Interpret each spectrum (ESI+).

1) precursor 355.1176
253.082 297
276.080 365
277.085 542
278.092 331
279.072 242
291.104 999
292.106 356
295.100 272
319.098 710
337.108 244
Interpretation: C20H19O6+; most likely C20H18O6 as [M+H]+. No structure assigned. Elutes at 1.6 min.
Fragment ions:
  277.085 = C18H13O3+
  319.098 = C20H15O4+
  337.108 = C20H17O5+

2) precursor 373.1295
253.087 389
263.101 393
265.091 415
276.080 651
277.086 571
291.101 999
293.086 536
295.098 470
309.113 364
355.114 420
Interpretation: C20H21O7+; most likely C20H20O7 as [M+H]+. No structure assigned. Elutes at 1.9 min.
Fragment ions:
  253.087 = C16H13O3+
  277.086 = C18H13O3+
  295.098 = C18H15O4+
  309.113 = C19H17O4+
  355.114 = C20H19O6+

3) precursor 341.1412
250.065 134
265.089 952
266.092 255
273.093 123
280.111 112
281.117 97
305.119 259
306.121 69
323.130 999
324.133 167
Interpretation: Ion formula C20H21O5+; adduct and structure open. Elutes at 2.0 min.
Fragment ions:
  265.089 = C17H13O3+
  273.093 = C19H13O2+
  281.117 = C18H17O3+
  305.119 = C20H17O3+
  323.130 = C20H19O4+

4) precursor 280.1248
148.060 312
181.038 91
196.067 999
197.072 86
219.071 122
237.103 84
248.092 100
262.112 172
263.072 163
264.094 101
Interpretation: C12H18N5OS+; most likely C12H17N5OS as [M+H]+. No structure assigned. Elutes at 2.5 min.
Fragment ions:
  148.060 = C6H6N5+
  262.112 = C12H16N5S+
  264.094 = C11H14N5OS+
Possible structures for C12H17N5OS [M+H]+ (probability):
  CSc1nc(NCC=C(C)CO)c2c(ncn2C)n1 (14%)
  other (86%)

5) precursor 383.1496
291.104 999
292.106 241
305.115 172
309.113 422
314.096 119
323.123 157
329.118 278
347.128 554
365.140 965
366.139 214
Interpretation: C22H23O6+; most likely C22H22O6 as [M+H]+. No structure assigned. Elutes at 2.5 min.
Fragment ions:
  305.115 = C20H17O3+
  309.113 = C19H17O4+
  329.118 = C22H17O3+
  347.128 = C22H19O4+
  365.140 = C22H21O5+

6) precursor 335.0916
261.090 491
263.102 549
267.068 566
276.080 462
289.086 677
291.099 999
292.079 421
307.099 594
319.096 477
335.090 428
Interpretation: Ion formula C20H15O5+; adduct and structure open. Elutes at 2.9 min.
Fragment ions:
  261.090 = C18H13O2+
  267.068 = C16H11O4+
  289.086 = C19H13O3+
  307.099 = C19H15O4+
  335.090 = precursor

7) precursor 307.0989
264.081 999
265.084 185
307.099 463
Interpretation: Ion formula C19H15O4+; adduct and structure open. Possibly formed in the source. Elutes at 3.4 min.

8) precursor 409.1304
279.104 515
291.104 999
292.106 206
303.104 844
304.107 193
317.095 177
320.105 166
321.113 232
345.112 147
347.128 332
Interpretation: Ion formula C23H21O7+; adduct and structure open. Elutes at 3.5 min.
Fragment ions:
  279.104 = C18H15O3+
  303.104 = C20H15O3+
  321.113 = C20H17O4+
  345.112 = C22H17O4+
  347.128 = C22H19O4+

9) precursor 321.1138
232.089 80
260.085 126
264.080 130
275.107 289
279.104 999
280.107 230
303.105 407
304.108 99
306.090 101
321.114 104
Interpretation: Best ion formula, uncertain: C20H17O4+. Elutes at 3.8 min.
Fragment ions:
  275.107 = C19H15O2+
  279.104 = C18H15O3+
  303.105 = C20H15O3+
  321.114 = precursor

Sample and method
Source: Streptomyces sp. QL37
Mass spectrometer: microTOF LC
Preparation in this study: Culture extracts diluted 1:10 and analysed by microTOF LC-MS; media controls diluted 1:10 or 1:100.
Genotype: overexpression of lugOIII under ermE promoter
Medium: minimal medium (MM)
Data set: Streptomyces species QL37 standards
Repository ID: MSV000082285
